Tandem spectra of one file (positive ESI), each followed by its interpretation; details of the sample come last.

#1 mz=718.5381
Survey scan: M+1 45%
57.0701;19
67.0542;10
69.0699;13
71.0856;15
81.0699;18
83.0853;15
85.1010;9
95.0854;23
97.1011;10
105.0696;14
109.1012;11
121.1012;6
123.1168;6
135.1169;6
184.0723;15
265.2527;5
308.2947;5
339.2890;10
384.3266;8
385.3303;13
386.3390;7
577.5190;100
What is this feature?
The ion is C39H77NO8P+. Class: Glycerophospholipids. It comes off at 18.5 min.
Peaks: 57.0701 C4H9+; 67.0542 C5H7+; 69.0699 C5H9+; 71.0856 C5H11+; 81.0699 C6H9+; 83.0853 C6H11+; 85.1010 C6H13+; 95.0854 C7H11+; 97.1011 C7H13+; 105.0696 C8H9+; 109.1012 C8H13+; 121.1012 C9H13+; 123.1168 C9H15+; 135.1169 C10H15+; 184.0723 C5H15NO4P+; 265.2527 C18H33O+; 308.2947 C20H38NO+; 339.2890 C21H39O3+; 384.3266 C26H42NO+; 385.3303 C23H45O4+; 577.5190 C37H69O4+

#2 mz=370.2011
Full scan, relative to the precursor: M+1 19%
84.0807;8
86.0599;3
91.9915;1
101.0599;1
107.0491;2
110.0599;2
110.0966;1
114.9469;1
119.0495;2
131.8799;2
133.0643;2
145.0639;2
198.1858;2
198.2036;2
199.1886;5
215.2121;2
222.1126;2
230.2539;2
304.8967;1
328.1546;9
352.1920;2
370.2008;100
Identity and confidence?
The ion is C22H28NO4+. It comes off at 22.7 min.
Peaks: 84.0807 C5H10N+; 86.0599 C4H8NO+; 101.0599 C5H9O2+; 107.0491 C7H7O+; 110.0599 C6H8NO+; 110.0966 C7H12N+; 119.0495 C8H7O+; 133.0643 C9H9O+; 145.0639 C10H9O+; 222.1126 C12H16NO3+; 328.1546 C19H22NO4+ (C3H6 lost); 370.2008 precursor

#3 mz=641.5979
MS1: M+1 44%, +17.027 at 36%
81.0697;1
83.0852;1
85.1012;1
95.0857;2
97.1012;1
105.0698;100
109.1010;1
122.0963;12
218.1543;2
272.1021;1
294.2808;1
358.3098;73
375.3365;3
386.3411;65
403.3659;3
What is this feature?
Ion C42H77N2O2+, likely [M+H]+ of C42H76N2O2; structure open. It comes off at 19.3 min.
Ranked candidates for C42H76N2O2 [M+H]+: 21% CCCCCCCCCCCCCCCCCC(=O)NCc1cccc(CNC(=O)CCCCCCCCCCCCCCC)c1 (in silico); 79% something else
Peaks: 105.0698 C8H9+; 122.0963 C8H12N+; 358.3098 C24H40NO+; 386.3411 C26H44NO+

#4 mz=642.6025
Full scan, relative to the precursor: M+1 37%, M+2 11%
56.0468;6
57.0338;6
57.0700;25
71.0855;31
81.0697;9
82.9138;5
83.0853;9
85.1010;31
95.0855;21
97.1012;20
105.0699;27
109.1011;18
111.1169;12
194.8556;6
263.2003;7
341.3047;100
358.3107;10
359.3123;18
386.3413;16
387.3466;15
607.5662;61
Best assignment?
Lipid: DG 18:0_18:0 (C39H76O5, [M+NH4]+). It comes off at 21.1 min.
Peaks: 57.0338 C3H5O+; 57.0700 C4H9+; 71.0855 C5H11+; 81.0697 C6H9+; 83.0853 C6H11+; 85.1010 C6H13+; 95.0855 C7H11+; 97.1012 C7H13+; 105.0699 C8H9+; 109.1011 C8H13+; 111.1169 C8H15+; 263.2003 C17H27O2+; 341.3047 C21H41O3+; 387.3466 C23H47O4+; 607.5662 C39H75O4+ (H2O + NH3 lost)

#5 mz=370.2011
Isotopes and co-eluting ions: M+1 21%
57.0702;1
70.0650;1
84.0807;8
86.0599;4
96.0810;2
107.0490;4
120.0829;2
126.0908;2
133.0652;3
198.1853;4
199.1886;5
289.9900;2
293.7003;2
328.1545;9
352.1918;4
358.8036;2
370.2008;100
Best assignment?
The ion is C22H28NO4+. It comes off at 21.9 min.
Peaks: 57.0702 C4H9+; 70.0650 C4H8N+; 84.0807 C5H10N+; 86.0599 C4H8NO+; 96.0810 C6H10N+; 107.0490 C7H7O+; 126.0908 C7H12NO+; 133.0652 C9H9O+; 328.1545 C19H22NO4+ (C3H6 lost); 370.2008 precursor

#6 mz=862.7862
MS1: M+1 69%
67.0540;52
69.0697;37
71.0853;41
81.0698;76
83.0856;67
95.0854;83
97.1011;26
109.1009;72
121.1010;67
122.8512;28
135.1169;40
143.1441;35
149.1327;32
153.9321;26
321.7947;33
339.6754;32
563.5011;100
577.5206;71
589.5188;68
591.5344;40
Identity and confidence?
Level 3: TG 51:2 | C54H100O6 | [M+NH4]+. Sum composition; the individual chains are not resolved. It comes off at 23.8 min.
Peaks: 67.0540 C5H7+; 69.0697 C5H9+; 71.0853 C5H11+; 81.0698 C6H9+; 83.0856 C6H11+; 95.0854 C7H11+; 97.1011 C7H13+; 109.1009 C8H13+; 121.1010 C9H13+; 135.1169 C10H15+; 149.1327 C11H17+; 563.5011 C36H67O4+; 577.5206 C37H69O4+; 589.5188 C38H69O4+; 591.5344 C38H71O4+

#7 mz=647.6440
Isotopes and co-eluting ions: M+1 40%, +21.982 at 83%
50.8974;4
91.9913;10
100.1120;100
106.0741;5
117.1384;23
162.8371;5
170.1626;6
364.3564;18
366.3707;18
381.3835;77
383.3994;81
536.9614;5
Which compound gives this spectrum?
Ion C42H83N2O2+, likely [M+H]+ of C42H82N2O2; structure open. It comes off at 19.4 min.
Ranked candidates for C42H82N2O2 [M+H]+: 20% CCCCCCCCC=CCCCCCCCC(=O)NCCCCC(C)NC(=O)CCCCCCCCCCCCCCCCC; 13% CCCCCCCCC=CCCCCCCCC(=O)NCCCCCCNC(=O)CCCCCCCCCCCCCCCCC (in silico); 67% something else
Peaks: 100.1120 C6H14N+; 117.1384 C6H17N2+; 364.3564 C24H46NO+; 381.3835 C24H49N2O+; 383.3994 C24H51N2O+

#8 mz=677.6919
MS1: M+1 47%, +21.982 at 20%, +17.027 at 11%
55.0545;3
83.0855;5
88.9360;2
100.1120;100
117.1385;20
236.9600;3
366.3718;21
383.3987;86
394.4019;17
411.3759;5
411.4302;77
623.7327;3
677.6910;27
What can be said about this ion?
Ion C44H89N2O2+, likely [M+H]+ of C44H88N2O2; structure open. Class: Fatty Acyls. It comes off at 20.6 min.
Ranked candidates for C44H88N2O2 [M+H]+: 16% CCCCCCCCCCCCCCCCCCCC(=O)NCCCCCCNC(=O)CCCCCCCCCCCCCCCCC (in silico); 84% something else
Peaks: 83.0855 C6H11+; 100.1120 C6H14N+; 117.1385 C6H17N2+; 366.3718 C24H48NO+; 383.3987 C24H51N2O+; 411.4302 C26H55N2O+; 677.6910 precursor

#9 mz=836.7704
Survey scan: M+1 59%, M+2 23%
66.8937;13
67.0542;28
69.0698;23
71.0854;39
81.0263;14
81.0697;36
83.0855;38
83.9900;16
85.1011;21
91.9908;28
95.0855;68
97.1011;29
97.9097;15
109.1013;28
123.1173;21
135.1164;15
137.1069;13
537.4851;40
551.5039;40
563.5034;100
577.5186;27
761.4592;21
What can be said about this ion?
[M+NH4]+ of TG 49:1, C52H98O6 (rule-based lipid annotation). It comes off at 23.8 min.
Peaks: 67.0542 C5H7+; 69.0698 C5H9+; 71.0854 C5H11+; 81.0697 C6H9+; 83.0855 C6H11+; 85.1011 C6H13+; 95.0855 C7H11+; 97.1011 C7H13+; 109.1013 C8H13+; 123.1173 C9H15+; 135.1164 C10H15+; 537.4851 C34H65O4+; 551.5039 C35H67O4+; 563.5034 C36H67O4+; 577.5186 C37H69O4+

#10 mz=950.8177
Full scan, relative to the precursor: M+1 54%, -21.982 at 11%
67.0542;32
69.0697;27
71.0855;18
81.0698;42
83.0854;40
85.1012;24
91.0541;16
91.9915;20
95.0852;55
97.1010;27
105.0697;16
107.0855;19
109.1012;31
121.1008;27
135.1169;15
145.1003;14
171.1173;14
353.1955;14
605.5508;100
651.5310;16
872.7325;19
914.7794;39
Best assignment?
Ion C61H108NO6+, likely [M+NH4]+ of C61H104O6; structure open. Class: Glycerolipids. It comes off at 23.7 min.
Peaks: 67.0542 C5H7+; 69.0697 C5H9+; 71.0855 C5H11+; 81.0698 C6H9+; 83.0854 C6H11+; 85.1012 C6H13+; 91.0541 C7H7+; 95.0852 C7H11+; 97.1010 C7H13+; 105.0697 C8H9+; 107.0855 C8H11+; 109.1012 C8H13+; 121.1008 C9H13+; 135.1169 C10H15+; 145.1003 C11H13+; 171.1173 C13H15+; 353.1955 C19H29O6+; 605.5508 C39H73O4+

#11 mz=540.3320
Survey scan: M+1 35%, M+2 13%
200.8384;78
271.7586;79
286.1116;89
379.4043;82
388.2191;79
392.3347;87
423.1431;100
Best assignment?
Unknown. It comes off at 22.2 min.

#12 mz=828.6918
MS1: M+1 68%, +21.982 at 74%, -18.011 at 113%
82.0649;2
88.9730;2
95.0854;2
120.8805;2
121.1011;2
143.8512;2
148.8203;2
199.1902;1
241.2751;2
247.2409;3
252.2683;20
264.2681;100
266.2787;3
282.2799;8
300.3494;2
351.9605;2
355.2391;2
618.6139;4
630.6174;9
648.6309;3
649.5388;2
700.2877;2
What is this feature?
Lipid HexCer 42:1;O3 (C48H93NO9, [M+H]+); chains and positions are not fixed. It comes off at 20.5 min.
Peaks: 252.2683 C17H34N+; 264.2681 C18H34N+; 282.2799 C18H36NO+; 630.6174 C42H80NO2+

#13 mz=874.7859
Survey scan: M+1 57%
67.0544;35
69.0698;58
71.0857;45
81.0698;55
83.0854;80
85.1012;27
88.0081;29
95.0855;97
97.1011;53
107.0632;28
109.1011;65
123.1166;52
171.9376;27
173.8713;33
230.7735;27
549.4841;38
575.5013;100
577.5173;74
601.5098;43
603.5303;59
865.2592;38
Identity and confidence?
Level 3: TG 52:3 | C55H100O6 | [M+NH4]+. It comes off at 23.7 min.
Peaks: 67.0544 C5H7+; 69.0698 C5H9+; 71.0857 C5H11+; 81.0698 C6H9+; 83.0854 C6H11+; 85.1012 C6H13+; 95.0855 C7H11+; 97.1011 C7H13+; 109.1011 C8H13+; 123.1166 C9H15+; 575.5013 C37H67O4+; 577.5173 C37H69O4+

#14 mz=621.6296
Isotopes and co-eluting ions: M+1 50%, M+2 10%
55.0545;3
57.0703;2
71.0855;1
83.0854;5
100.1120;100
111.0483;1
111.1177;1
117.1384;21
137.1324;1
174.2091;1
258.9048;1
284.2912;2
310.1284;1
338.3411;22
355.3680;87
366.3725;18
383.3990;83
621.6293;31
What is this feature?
Ion C40H81N2O2+, likely [M+H]+ of C40H80N2O2; structure open. Class: Fatty Acyls. It comes off at 19.2 min.
Ranked candidates for C40H80N2O2 [M+H]+: 19% CCCCCCCCCCCCCCCCCC(=O)NCCCCCCNC(=O)CCCCCCCCCCCCCCC (in silico); 7% N-[(5R)-5-(hexadecanoylamino)hexyl]octadecanamide, CCCCCCCCCCCCCCCCCC(=O)NCCCCC(C)NC(=O)CCCCCCCCCCCCCCC; 4% N-[(2R)-6-(hexadecanoylamino)hexan-2-yl]octadecanamide, CCCCCCCCCCCCCCCCCC(=O)NC(C)CCCCNC(=O)CCCCCCCCCCCCCCC; 70% something else
Peaks: 83.0854 C6H11+; 100.1120 C6H14N+; 117.1384 C6H17N2+; 338.3411 C22H44NO+; 355.3680 C22H47N2O+; 366.3725 C24H48NO+; 383.3990 C24H51N2O+; 621.6293 precursor

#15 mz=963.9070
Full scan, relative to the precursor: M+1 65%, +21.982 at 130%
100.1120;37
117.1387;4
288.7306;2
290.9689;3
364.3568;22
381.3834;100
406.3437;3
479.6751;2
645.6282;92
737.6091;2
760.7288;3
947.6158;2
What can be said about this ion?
No annotation. It comes off at 22.0 min.

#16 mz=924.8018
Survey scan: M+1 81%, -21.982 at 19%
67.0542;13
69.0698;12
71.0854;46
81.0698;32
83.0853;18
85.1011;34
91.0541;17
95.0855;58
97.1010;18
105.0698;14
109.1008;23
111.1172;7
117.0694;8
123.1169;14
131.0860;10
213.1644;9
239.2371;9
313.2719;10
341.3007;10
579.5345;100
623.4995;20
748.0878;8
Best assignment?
Ion C59H106NO6+, likely [M+NH4]+ of C59H102O6; structure open. It comes off at 23.8 min.
Peaks: 67.0542 C5H7+; 69.0698 C5H9+; 71.0854 C5H11+; 81.0698 C6H9+; 83.0853 C6H11+; 85.1011 C6H13+; 91.0541 C7H7+; 95.0855 C7H11+; 97.1010 C7H13+; 105.0698 C8H9+; 109.1008 C8H13+; 111.1172 C8H15+; 117.0694 C9H9+; 123.1169 C9H15+; 131.0860 C10H11+; 213.1644 C16H21+; 239.2371 C16H31O+; 579.5345 C37H71O4+

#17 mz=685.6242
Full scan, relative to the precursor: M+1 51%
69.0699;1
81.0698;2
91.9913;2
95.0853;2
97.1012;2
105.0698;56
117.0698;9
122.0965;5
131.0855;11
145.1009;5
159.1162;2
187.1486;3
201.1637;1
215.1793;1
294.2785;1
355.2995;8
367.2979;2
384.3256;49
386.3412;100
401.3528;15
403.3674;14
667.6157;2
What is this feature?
Best ion formula, uncertain: C44H81N2O3+. It comes off at 18.8 min.
Ranked candidates for C44H80N2O3 [M+H]+: 15% CCCCCCCCCCCCCCCCCC(=O)NCc1cccc(CNC(=O)CCCCCCCCCCC(O)CCCCCC)c1; 4% CCCCCCCCCCCCCCCCCC(=O)NCc1ccc(CNC(=O)CCCCCCCCCCC(O)CCCCCC)cc1 (in silico); 81% something else
Peaks: 105.0698 C8H9+; 117.0698 C9H9+; 122.0965 C8H12N+; 131.0855 C10H11+; 145.1009 C11H13+; 355.2995 C25H39O+; 384.3256 C26H42NO+; 386.3412 C26H44NO+; 401.3528 C26H45N2O+; 403.3674 C26H47N2O+

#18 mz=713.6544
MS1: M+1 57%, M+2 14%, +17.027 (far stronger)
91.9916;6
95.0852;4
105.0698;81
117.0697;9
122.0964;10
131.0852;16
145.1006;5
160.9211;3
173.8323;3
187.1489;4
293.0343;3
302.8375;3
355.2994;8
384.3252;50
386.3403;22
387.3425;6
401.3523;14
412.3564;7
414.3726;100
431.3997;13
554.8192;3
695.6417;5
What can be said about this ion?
Ion C46H85N2O3+; neutral C46H84N2O3, RDBE 6; structure open. It comes off at 24.4 min.
Peaks: 95.0852 C7H11+; 105.0698 C8H9+; 117.0697 C9H9+; 122.0964 C8H12N+; 131.0852 C10H11+; 145.1006 C11H13+; 355.2994 C25H39O+; 384.3252 C26H42NO+; 386.3403 C26H44NO+; 401.3523 C26H45N2O+; 412.3564 C28H46NO+; 414.3726 C28H48NO+; 431.3997 C28H51N2O+; 695.6417 C46H83N2O2+ (H2O lost)

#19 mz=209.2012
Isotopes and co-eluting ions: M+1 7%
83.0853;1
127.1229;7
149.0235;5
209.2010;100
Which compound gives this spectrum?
The ion is C13H25N2+. It comes off at 22.8 min.
Peaks: 83.0853 C6H11+; 127.1229 C7H15N2+ (C6H10 lost); 209.2010 precursor

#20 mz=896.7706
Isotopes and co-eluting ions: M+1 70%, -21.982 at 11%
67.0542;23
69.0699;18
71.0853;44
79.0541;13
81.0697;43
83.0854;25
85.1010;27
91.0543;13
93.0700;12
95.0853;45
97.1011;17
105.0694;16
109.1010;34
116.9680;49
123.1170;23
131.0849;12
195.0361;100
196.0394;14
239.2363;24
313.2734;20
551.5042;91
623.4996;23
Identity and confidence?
[M+NH4]+ of TG 54:6, C57H98O6 (rule-based lipid annotation). Sum composition; the individual chains are not resolved. It comes off at 23.1 min.
Peaks: 67.0542 C5H7+; 69.0699 C5H9+; 71.0853 C5H11+; 79.0541 C6H7+; 81.0697 C6H9+; 83.0854 C6H11+; 85.1010 C6H13+; 91.0543 C7H7+; 93.0700 C7H9+; 95.0853 C7H11+; 97.1011 C7H13+; 105.0694 C8H9+; 109.1010 C8H13+; 123.1170 C9H15+; 131.0849 C10H11+; 239.2363 C16H31O+; 313.2734 C19H37O3+; 551.5042 C35H67O4+

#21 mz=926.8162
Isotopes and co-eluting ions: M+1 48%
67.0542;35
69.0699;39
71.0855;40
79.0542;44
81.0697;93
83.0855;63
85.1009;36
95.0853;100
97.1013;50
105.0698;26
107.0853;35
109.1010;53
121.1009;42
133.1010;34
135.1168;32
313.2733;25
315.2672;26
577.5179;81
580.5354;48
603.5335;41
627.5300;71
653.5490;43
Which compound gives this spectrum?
The ion is C59H108NO6+. Class: Glycerolipids. It comes off at 23.8 min.
Peaks: 67.0542 C5H7+; 69.0699 C5H9+; 71.0855 C5H11+; 79.0542 C6H7+; 81.0697 C6H9+; 83.0855 C6H11+; 85.1009 C6H13+; 95.0853 C7H11+; 97.1013 C7H13+; 105.0698 C8H9+; 107.0853 C8H11+; 109.1010 C8H13+; 121.1009 C9H13+; 133.1010 C10H13+; 135.1168 C10H15+; 313.2733 C19H37O3+; 315.2672 C22H35O+; 577.5179 C37H69O4+; 603.5335 C39H71O4+; 653.5490 C43H73O4+

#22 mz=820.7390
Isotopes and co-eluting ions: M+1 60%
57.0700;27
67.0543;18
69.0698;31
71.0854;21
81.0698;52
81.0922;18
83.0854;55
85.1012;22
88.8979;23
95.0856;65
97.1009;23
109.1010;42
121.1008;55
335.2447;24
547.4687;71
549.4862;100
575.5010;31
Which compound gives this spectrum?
The ion is C51H98NO6+. It comes off at 23.0 min.
Peaks: 57.0700 C4H9+; 67.0543 C5H7+; 69.0698 C5H9+; 71.0854 C5H11+; 81.0698 C6H9+; 83.0854 C6H11+; 85.1012 C6H13+; 95.0856 C7H11+; 97.1009 C7H13+; 109.1010 C8H13+; 121.1008 C9H13+; 335.2447 C20H33NO3+•; 549.4862 C35H65O4+; 575.5010 C37H67O4+

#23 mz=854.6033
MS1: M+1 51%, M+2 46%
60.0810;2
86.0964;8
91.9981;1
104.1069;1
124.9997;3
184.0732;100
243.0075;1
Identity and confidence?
Not annotated. It comes off at 18.4 min.

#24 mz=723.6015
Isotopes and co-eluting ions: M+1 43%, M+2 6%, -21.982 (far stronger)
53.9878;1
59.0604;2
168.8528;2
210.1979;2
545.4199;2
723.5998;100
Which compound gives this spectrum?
Unassigned. It comes off at 18.7 min.

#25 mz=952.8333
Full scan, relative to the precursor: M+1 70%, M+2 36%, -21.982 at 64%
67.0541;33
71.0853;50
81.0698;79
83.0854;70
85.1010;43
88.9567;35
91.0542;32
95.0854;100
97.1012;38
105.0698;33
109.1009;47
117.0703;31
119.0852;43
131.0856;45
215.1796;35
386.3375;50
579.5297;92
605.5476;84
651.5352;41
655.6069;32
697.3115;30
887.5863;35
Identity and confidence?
Ion C61H110NO6+, likely [M+NH4]+ of C61H106O6; structure open. Class: Glycerolipids. It comes off at 24.2 min.
Peaks: 67.0541 C5H7+; 71.0853 C5H11+; 81.0698 C6H9+; 83.0854 C6H11+; 85.1010 C6H13+; 91.0542 C7H7+; 95.0854 C7H11+; 97.1012 C7H13+; 105.0698 C8H9+; 109.1009 C8H13+; 117.0703 C9H9+; 119.0852 C9H11+; 131.0856 C10H11+; 215.1796 C16H23+; 605.5476 C39H73O4+; 651.5352 C43H71O4+

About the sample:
Species: Homo sapiens
Mass spectrometer: Thermo Q Exactive Orbitrap
Preparation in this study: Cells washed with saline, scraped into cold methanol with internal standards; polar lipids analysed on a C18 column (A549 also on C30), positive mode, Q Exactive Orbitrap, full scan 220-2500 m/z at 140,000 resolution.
Strain: A549
Method: reversed phase C30, positive mode
Time: 24 hours
Material: lung cancer cells
Genotype: wild type
Treatment: 13C3 serine tracer
Data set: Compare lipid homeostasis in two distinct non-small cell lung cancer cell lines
